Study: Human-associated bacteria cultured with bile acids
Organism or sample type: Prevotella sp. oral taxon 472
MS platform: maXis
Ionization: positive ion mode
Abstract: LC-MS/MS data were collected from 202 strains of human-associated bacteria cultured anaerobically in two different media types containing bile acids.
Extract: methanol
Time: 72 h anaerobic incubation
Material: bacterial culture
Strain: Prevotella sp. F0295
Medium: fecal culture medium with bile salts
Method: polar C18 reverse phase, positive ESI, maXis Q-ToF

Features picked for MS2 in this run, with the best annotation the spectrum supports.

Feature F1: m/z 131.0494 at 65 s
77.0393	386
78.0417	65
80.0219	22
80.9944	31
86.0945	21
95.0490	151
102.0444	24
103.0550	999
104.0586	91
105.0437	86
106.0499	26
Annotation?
The ion is C9H7O+.
Peaks:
  103.0550: C8H7+ (loss of CO)
  77.0393: C6H5+ (loss of C3H2O)

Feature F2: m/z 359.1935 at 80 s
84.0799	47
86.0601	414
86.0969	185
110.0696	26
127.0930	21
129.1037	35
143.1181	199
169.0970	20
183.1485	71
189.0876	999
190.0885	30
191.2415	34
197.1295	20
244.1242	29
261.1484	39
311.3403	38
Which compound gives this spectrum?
Ion C15H27N4O6+, likely [M+H]+ of C15H26N4O6; structure open. Class: Carboxylic acids and derivatives.
Peaks:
  189.0876: C7H13N2O4+
  183.1485: C10H19N2O+
  143.1181: C7H15N2O+
  86.0969: C5H12N+
  86.0601: C4H8NO+
  84.0799: C5H10N+
Chance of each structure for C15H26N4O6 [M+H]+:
  CC(C)CC(NC(=O)CN)C(=O)N1CC(O)CC1C(=O)NCC(=O)O (in silico) 0.10
  CCC(C)C(NC(=O)CN)C(=O)N1CC(O)CC1C(=O)NCC(=O)O (in silico) 0.04
  something else 0.86

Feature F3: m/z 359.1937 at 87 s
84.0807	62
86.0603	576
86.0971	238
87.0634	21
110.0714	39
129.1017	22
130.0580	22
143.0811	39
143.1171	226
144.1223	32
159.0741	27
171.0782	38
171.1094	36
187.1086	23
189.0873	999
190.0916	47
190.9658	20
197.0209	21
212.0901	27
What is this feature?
Ion C15H27N4O6+, likely [M+H]+ of C15H26N4O6; structure open. Class: Carboxylic acids and derivatives.
Peaks:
  189.0873: C7H13N2O4+
  143.1171: C7H15N2O+
  86.0971: C5H12N+
  86.0603: C4H8NO+
  84.0807: C5H10N+
Chance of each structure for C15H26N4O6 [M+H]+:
  CC(C)CC(NC(=O)CN)C(=O)N1CC(O)CC1C(=O)NCC(=O)O (in silico) 0.10
  CCC(C)C(NC(=O)CN)C(=O)N1CC(O)CC1C(=O)NCC(=O)O (in silico) 0.04
  something else 0.86

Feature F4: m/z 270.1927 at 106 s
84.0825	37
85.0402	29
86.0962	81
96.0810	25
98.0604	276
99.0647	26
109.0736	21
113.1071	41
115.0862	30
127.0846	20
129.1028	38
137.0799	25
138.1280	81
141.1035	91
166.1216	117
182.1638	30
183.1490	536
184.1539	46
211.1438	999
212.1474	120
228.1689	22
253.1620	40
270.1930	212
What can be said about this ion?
Ion C12H24N5O2+, likely [M+H]+ of C12H23N5O2; structure open. Class: Carboxylic acids and derivatives.
Peaks:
  270.1930: C12H24N5O2+ (precursor)
  211.1438: C11H19N2O2+ (loss of CH5N3)
  183.1490: C10H19N2O+ (loss of C2H5N3O)
  166.1216: C8H14N4+•
  138.1280: C9H16N+
  113.1071: C6H13N2+
  98.0604: C5H8NO+
  86.0962: C5H12N+
Chance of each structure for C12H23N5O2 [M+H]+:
  cyclo(L-Leu-Arg), CC(C)CC1NC(=O)C(CCCNC(=N)N)NC1=O 0.44
  CCC(C)C1NC(=O)C(CCCNC(=N)N)NC1=O (in silico) 0.07
  something else 0.49

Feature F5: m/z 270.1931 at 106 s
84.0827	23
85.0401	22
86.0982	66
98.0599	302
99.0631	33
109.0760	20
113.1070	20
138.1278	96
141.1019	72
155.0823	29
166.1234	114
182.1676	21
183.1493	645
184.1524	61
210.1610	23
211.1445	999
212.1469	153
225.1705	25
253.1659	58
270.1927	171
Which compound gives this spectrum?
Ion C12H24N5O2+, likely [M+H]+ of C12H23N5O2; structure open. Class: Carboxylic acids and derivatives.
Peaks:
  270.1927: C12H24N5O2+ (precursor)
  253.1659: C12H21N4O2+ (loss of NH3)
  211.1445: C11H19N2O2+ (loss of CH5N3)
  183.1493: C10H19N2O+ (loss of C2H5N3O)
  166.1234: C10H16NO+
  141.1019: C7H13N2O+
  138.1278: C9H16N+
  98.0599: C5H8NO+
Chance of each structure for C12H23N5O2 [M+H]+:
  cyclo(L-Leu-Arg), CC(C)CC1NC(=O)C(CCCNC(=N)N)NC1=O 0.44
  CCC(C)C1NC(=O)C(CCCNC(=N)N)NC1=O (in silico) 0.07
  something else 0.49

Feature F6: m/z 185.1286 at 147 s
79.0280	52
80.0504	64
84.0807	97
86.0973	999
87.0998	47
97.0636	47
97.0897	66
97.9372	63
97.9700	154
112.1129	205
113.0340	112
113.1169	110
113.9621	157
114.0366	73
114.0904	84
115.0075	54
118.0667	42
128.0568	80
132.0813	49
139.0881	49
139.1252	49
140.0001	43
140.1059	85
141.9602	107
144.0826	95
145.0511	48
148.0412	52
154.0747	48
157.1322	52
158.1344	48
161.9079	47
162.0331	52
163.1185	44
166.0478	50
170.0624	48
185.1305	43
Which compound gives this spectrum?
The ion is C9H17N2O2+. Class: Carboxylic acids and derivatives.
Peaks:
  185.1305: C9H17N2O2+ (precursor)
  132.0813: C9H10N+ (loss of 2 H2O + NH3)
  113.0340: C4H5N2O2+ (loss of C5H12)
  112.1129: C7H14N+ (loss of C2H3NO2)
  86.0973: C5H12N+ (loss of C4H5NO2)
  84.0807: C5H10N+
  80.0504: C5H6N+
Chance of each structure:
  3-methyl-6-(2-methylpropyl)piperazine-2,5-dione, CC(C)CC1NC(=O)C(C)NC1=O as [M+H]+ 0.07
  Leu-ala, CC(C)CC(N)C(=O)NC(C)C(=O)O as [M+H-H2O]+ 0.04
  Ala-Leu, CC(C)CC(NC(=O)C(C)N)C(=O)O as [M+H-H2O]+ 0.04
  something else 0.85

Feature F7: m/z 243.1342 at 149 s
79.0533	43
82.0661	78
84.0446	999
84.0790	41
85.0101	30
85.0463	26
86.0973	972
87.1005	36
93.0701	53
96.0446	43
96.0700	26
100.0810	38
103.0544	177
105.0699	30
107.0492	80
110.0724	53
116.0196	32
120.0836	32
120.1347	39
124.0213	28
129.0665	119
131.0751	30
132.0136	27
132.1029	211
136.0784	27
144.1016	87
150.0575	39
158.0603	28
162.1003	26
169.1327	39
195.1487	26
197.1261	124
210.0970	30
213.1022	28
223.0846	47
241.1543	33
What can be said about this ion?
The ion is C11H19N2O4+. Class: Carboxylic acids and derivatives.
Peaks:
  144.1016: C7H14NO2+ (loss of C4H5NO2)
  132.1029: C6H14NO2+
  129.0665: C5H9N2O2+
  107.0492: C7H7O+
  103.0544: C8H7+
  96.0446: C5H6NO+
  93.0701: C7H9+
  86.0973: C5H12N+
  84.0446: C4H6NO+
  82.0661: C5H8N+
  79.0533: C6H7+

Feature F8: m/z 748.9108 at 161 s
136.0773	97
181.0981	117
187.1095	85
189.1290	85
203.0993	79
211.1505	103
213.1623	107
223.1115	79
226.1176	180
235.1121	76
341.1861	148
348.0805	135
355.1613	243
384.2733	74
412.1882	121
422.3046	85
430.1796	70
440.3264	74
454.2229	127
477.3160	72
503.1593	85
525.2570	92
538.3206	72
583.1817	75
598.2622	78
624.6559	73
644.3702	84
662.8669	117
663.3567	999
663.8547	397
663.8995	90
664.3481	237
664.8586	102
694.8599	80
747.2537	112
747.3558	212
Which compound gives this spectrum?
Unknown.

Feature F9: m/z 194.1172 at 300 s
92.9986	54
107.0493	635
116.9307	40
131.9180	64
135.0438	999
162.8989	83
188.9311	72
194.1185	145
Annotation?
The ion is C11H16NO2+.
Peaks:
  194.1185: C11H16NO2+ (precursor)
  135.0438: C8H7O2+ (loss of C3H9N)
  107.0493: C7H7O+ (loss of C4H9NO)

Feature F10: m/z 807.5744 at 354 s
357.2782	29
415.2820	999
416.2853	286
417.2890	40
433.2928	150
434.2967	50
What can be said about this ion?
The ion is C48H80NaO8+. Class: Steroids and steroid derivatives.
Peaks:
  433.2928: C24H42NaO5+
  415.2820: C24H40NaO4+

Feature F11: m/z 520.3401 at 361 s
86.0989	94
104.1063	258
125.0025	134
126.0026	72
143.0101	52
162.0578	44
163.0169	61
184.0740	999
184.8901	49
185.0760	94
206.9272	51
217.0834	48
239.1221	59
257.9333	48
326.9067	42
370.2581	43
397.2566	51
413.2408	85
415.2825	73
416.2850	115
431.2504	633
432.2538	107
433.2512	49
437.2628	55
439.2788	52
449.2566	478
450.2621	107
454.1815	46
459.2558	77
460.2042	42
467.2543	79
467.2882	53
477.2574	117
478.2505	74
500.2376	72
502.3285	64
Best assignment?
lysophosphatidylcholine; LPC 18:2; C26H50NO7P; [M+H]+.
Peaks:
  502.3285: C26H49NO6P+ (loss of H2O)
  415.2825: C19H44O7P+
  217.0834: C6H18O6P+
  184.0740: C5H15NO4P+
  143.0101: C2H8O5P+
  104.1063: C5H14NO+
